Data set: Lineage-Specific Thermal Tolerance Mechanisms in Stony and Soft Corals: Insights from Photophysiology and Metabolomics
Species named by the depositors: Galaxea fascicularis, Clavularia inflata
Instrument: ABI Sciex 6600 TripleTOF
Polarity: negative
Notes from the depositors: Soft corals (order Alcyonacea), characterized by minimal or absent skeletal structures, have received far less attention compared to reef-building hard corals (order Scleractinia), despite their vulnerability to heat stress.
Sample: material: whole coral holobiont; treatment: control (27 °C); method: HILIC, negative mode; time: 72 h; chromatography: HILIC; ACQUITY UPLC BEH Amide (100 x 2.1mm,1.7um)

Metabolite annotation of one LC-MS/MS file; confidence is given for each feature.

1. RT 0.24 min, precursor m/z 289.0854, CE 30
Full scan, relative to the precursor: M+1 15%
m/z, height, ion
184.052, 18, 
188.939, 9, 
196.053, 10, 
204.911, 6, 
211.041, 24, C13H7O3- (loss of C6H6)
212.047, 129, 
289.086, 999, C19H13O3- precursor
Assignment: Ion C19H13O3-, likely [M-H]- of C19H14O3; structure open. Class: Benzene and substituted derivatives.
Candidates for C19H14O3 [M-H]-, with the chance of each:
  (4-hydroxyphenyl)-(4-phenoxyphenyl)methanone, O=C(c1ccc(O)cc1)c1ccc(Oc2ccccc2)cc1 0.08
  Aurin, O=C1C=CC(=C(c2ccc(O)cc2)c2ccc(O)cc2)C=C1 0.06
  other 0.86

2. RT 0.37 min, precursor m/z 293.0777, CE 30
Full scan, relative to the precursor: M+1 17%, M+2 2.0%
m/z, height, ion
65.999, 798, C3NO-
89.014, 42, 
98.025, 39, 
112.040, 602, C5H6NO2- (loss of C8H7NO4)
121.016, 194, 
122.027, 47, 
147.019, 39, 
148.952, 40, 
149.034, 304, C7H5N2O2- (loss of C6H8O4)
161.000, 319, 
161.035, 106, C8H5N2O2- (loss of C5H8O4)
175.985, 66, 
178.013, 73, 
184.062, 82, C8H10NO4- (loss of C5H3NO2)
191.010, 242, 
221.056, 999, C10H9N2O4- (loss of C3H4O2)
265.082, 36, 
293.079, 476, C13H13N2O6- precursor
Assignment: Ion C13H13N2O6-, likely [M-H]- of C13H14N2O6; structure open.
Candidates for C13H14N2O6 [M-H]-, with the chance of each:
  CCOC(=O)C(C#N)(C=C(C#N)C(=O)OC)C(=O)OCC (in silico) 0.15
  other 0.85

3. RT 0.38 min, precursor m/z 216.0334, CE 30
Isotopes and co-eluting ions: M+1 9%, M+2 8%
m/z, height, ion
69.976, 999, C2NS- (loss of C6H10O4)
113.966, 385, C3NO2S- (loss of C5H10O2)
143.005, 959, 
Assignment: Tentative composition C8H10NO4S-.

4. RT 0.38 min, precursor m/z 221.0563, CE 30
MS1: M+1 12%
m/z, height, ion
65.999, 999, C3NO- (loss of C7H9NO3)
89.014, 247, 
90.022, 998, 
98.024, 423, C4H4NO2- (loss of C6H5NO2)
118.017, 125, 
147.019, 117, 
149.034, 396, C7H5N2O2- (loss of C3H4O2)
221.055, 34, C10H9N2O4- precursor
Assignment: The ion is C10H9N2O4-. Class: Carboxylic acids and derivatives.

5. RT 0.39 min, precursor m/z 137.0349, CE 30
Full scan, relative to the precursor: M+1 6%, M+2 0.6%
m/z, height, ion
64.007, 980, 
65.015, 999, C3HN2- (loss of C3H4O2)
Assignment: Ion C6H5N2O2-, likely [M-H]- of C6H6N2O2; structure open.

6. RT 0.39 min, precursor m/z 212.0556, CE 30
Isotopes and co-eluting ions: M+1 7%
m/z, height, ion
65.999, 999, C3NO- (loss of C6H10O4)
67.007, 195, 
95.001, 392, 
112.040, 31, 
138.018, 56, C6H4NO3- (loss of C3H6O2)
Assignment: Ion C9H10NO5-, likely [M-H]- of C9H11NO5; structure open.
Candidates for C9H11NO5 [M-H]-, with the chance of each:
  diethyl 2-cyano-3-oxobutanedioate, CCOC(=O)C(=O)C(C#N)C(=O)OCC 0.41
  diethyl 1,2-oxazole-4,5-dicarboxylate, CCOC(=O)c1cnoc1C(=O)OCC 0.06
  other 0.53

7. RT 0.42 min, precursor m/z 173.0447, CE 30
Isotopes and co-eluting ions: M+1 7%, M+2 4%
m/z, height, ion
41.003, 67, C2HO- (loss of C5H8O4)
43.019, 118, C2H3O- (loss of C5H6O4)
45.034, 113, C2H5O- (loss of C5H4O4)
68.999, 999, C3HO2- (loss of C4H8O3)
99.009, 268, C4H3O3- (loss of C3H6O2)
114.023, 49, 
Assignment: The ion is C7H9O5-.

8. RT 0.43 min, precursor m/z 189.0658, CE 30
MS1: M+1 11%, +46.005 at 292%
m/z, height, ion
64.019, 999, C4H2N- (loss of C6H7NO2)
88.017, 32, 
90.034, 69, C6H4N- (loss of C4H5NO2)
115.029, 550, 
126.909, 39, 
143.022, 128, 
Assignment: Tentative composition C10H9N2O2-.

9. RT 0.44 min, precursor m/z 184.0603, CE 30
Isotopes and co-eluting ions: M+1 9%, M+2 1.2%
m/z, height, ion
41.998, 136, CNO- (loss of C7H10O3)
65.999, 999, C3NO- (loss of C5H10O3)
Assignment: Ion C8H10NO4-, likely [M-H]- of C8H11NO4; structure open.

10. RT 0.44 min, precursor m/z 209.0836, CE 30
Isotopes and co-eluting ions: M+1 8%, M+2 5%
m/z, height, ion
79.957, 56, 
96.960, 999, HO4S- (loss of C8H16)
209.083, 53, C8H17O4S- precursor
Assignment: Ion C8H17O4S-, likely [M-H]- of C8H18O4S; structure open. Class: Organic sulfuric acids and derivatives.

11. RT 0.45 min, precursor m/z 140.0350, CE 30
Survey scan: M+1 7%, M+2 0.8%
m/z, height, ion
43.020, 59, C2H3O- (loss of C4H3NO2)
45.035, 30, 
65.999, 999, C3NO- (loss of C3H6O2)
Assignment: The ion is C6H6NO3-.

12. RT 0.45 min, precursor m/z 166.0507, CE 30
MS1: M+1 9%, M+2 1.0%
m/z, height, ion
41.003, 53, C2HO- (loss of C6H7NO2)
43.019, 249, C2H3O- (loss of C6H5NO2)
45.034, 199, C2H5O- (loss of C6H3NO2)
50.004, 71, C3N- (loss of C5H8O3)
64.019, 140, C4H2N- (loss of C4H6O3)
65.004, 539, C4HO- (loss of C4H7NO2)
92.014, 773, 
92.998, 963, 
120.009, 999, 
Assignment: The ion is C8H8NO3-.

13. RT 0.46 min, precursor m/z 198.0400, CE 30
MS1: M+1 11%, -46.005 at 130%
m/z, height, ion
45.037, 70, 
52.020, 999, C3H2N- (loss of C5H6O5)
57.978, 63, 
65.999, 67, C3NO- (loss of C5H8O4)
80.014, 879, C4H2NO- (loss of C4H6O4)
94.997, 40, CH3O5- (loss of C7H5N)
108.005, 194, 
139.911, 123, 
Assignment: The ion is C8H8NO5-.

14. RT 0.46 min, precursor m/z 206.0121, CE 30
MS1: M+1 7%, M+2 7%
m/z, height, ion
80.965, 999, HO3S- (loss of C6H7NO2)
Assignment: Ion C6H8NO5S-, likely [M-H]- of C6H9NO5S; structure open.

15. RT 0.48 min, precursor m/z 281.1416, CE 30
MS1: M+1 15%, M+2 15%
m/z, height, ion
96.960, 942, HO4S- (loss of C12H24O)
281.142, 999, C12H25O5S- precursor
Assignment: Ion C12H25O5S-, likely [M-H]- of C12H26O5S; structure open. Class: Organic sulfuric acids and derivatives.
Candidates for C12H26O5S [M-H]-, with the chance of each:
  12-hydroxydodecyl hydrogen sulfate, O=S(=O)(O)OCCCCCCCCCCCCO 0.12
  2-hydroxydodecyl hydrogen sulfate, CCCCCCCCCCC(O)COS(=O)(=O)O 0.06
  other 0.82

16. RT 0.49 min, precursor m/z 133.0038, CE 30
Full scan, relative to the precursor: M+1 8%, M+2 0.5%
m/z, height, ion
50.004, 999, C3N- (loss of C3HNO2)
77.014, 245, C4HN2- (loss of C2O2)
133.003, 42, C6HN2O2- precursor
Assignment: Ion C6HN2O2-, likely [M-H]- of C6H2N2O2; structure open.

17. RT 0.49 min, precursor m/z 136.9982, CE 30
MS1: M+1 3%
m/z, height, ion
50.005, 33, 
64.007, 103, 
65.014, 122, C3HN2- (loss of C2O3)
65.998, 999, C3NO- (loss of C2HNO2)
Assignment: Ion C5HN2O3-, likely [M-H]- of C5H2N2O3; structure open.
Candidates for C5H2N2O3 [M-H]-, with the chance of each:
  1H-furo[3,4-d]imidazole-4,6-dione, O=C1OC(=O)c2[nH]cnc21 0.15
  other 0.85

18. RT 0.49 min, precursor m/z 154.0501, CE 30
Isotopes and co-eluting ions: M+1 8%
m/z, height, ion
43.020, 110, C2H3O- (loss of C5H5NO2)
52.018, 207, C3H2N- (loss of C4H6O3)
65.997, 999, C3NO- (loss of C4H8O2)
68.999, 219, C3HO2- (loss of C4H7NO)
Assignment: Ion C7H8NO3-, likely [M-H]- of C7H9NO3; structure open.

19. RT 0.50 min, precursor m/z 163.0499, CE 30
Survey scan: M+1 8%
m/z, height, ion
63.011, 827, 
64.020, 999, C4H2N- (loss of C4H5NO2)
65.998, 46, C3NO- (loss of C5H7NO)
89.998, 178, 
90.024, 68, 
108.008, 217, 
136.041, 429, C7H6NO2- (loss of HCN)
Assignment: The ion is best explained as C8H7N2O2-.

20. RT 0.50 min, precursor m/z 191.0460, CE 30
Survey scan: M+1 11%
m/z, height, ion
41.999, 91, CNO- (loss of C8H7NO2)
64.019, 179, C4H2N- (loss of C5H5NO3)
89.014, 39, 
90.022, 45, 
92.014, 38, 
106.017, 45, 
119.025, 999, 
Assignment: The ion is C9H7N2O3-. Class: Pyridines and derivatives.

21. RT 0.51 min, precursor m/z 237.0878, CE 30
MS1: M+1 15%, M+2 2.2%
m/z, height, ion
41.999, 370, CNO- (loss of C10H13NO3)
65.998, 30, 
91.030, 126, C5H3N2- (loss of C6H10O4)
119.025, 999, 
Assignment: Ion C11H13N2O4-, likely [M-H]- of C11H14N2O4; structure open.

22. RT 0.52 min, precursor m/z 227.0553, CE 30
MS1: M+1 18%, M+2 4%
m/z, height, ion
53.004, 209, C3HO- (loss of C7H10O5)
66.000, 117, 
80.997, 151, C4HO2- (loss of C6H10O4)
82.006, 304, 
83.012, 131, C4H3O2- (loss of C6H8O4)
92.999, 162, 
96.991, 330, C4HO3- (loss of C6H10O3)
98.002, 119, 
109.014, 100, C2H5O5- (loss of C8H6O)
122.998, 120, 
125.995, 872, 
126.032, 999, 
127.007, 108, 
137.024, 280, C7H5O3- (loss of C3H6O3)
143.019, 143, 
154.027, 933, 
155.034, 596, C7H7O4- (loss of C3H4O2)
199.022, 118, 
Assignment: The ion is C10H11O6-.

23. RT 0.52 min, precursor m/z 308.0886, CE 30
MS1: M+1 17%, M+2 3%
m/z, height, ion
41.999, 143, CNO-
45.035, 72, C2H5O-
64.019, 66, C4H2N-
66.035, 162, C4H4N-
68.998, 176, C3HO2-
89.023, 38, 
109.016, 999, 
110.024, 151, C5H4NO2- (loss of C8H10N2O4)
113.024, 172, C5H5O3- (loss of C8H9N3O3)
119.025, 999, 
136.004, 98, 
138.055, 150, C7H8NO2- (loss of C6H6N2O4)
148.028, 65, 
152.034, 92, C7H6NO3- (loss of C6H8N2O3)
153.042, 235, 
163.016, 53, 
163.049, 85, 
191.045, 165, C9H7N2O3- (loss of C4H7NO3)
Assignment: Ion C13H14N3O6-, likely [M-H]- of C13H15N3O6; structure open.

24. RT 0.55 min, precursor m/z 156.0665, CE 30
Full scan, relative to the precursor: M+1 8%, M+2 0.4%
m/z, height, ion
43.020, 68, C2H3O- (loss of C5H7NO2)
45.036, 30, 
50.004, 57, C3N- (loss of C4H10O3)
52.020, 999, C3H2N- (loss of C4H8O3)
Assignment: The ion is C7H10NO3-.

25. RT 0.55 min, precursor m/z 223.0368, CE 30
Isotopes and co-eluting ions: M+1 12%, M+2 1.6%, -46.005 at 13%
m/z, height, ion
41.999, 430, CNO- (loss of C8H7NO4)
50.005, 36, 
64.021, 35, 
65.999, 999, C3NO- (loss of C6H7NO4)
90.023, 35, 
91.030, 50, C5H3N2- (loss of C4H4O5)
97.990, 59, C3NO3- (loss of C6H7NO2)
98.024, 51, C4H4NO2- (loss of C5H3NO3)
106.017, 34, 
112.040, 31, 
119.026, 128, 
122.995, 78, 
134.017, 36, 
164.035, 55, C8H6NO3- (loss of CHNO2)
Assignment: The ion is C9H7N2O5-. Another ion of the same compound would help confirm this.

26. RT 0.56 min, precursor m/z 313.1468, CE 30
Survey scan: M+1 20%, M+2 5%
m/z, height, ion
74.992, 6, C2H3OS-
91.021, 24, 
183.011, 119, C8H7O3S- (loss of C8H18O)
184.019, 44, 
295.137, 7, C16H23O3S- (loss of H2O)
313.147, 999, C16H25O4S- precursor
Assignment: Ion C16H25O4S-, likely [M-H]- of C16H26O4S; structure open. Class: Benzene and substituted derivatives.

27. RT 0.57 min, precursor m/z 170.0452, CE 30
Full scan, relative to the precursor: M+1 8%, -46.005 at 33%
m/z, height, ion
41.999, 759, CNO- (loss of C6H8O3)
96.009, 999, C4H2NO2- (loss of C3H6O2)
124.004, 704, 
Assignment: The ion is C7H8NO4-.

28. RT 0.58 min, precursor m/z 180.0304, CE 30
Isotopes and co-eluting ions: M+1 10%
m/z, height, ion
52.019, 32, 
65.999, 999, C3NO- (loss of C5H6O3)
79.005, 41, 
79.956, 87, 
80.015, 293, C4H2NO- (loss of C4H4O3)
96.008, 52, C4H2NO2- (loss of C4H4O2)
107.001, 601, 
108.009, 214, 
122.996, 75, 
151.998, 40, 
Assignment: The ion is C8H6NO4-.

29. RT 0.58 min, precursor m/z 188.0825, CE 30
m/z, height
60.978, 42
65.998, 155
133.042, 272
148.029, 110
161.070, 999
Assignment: No annotation.
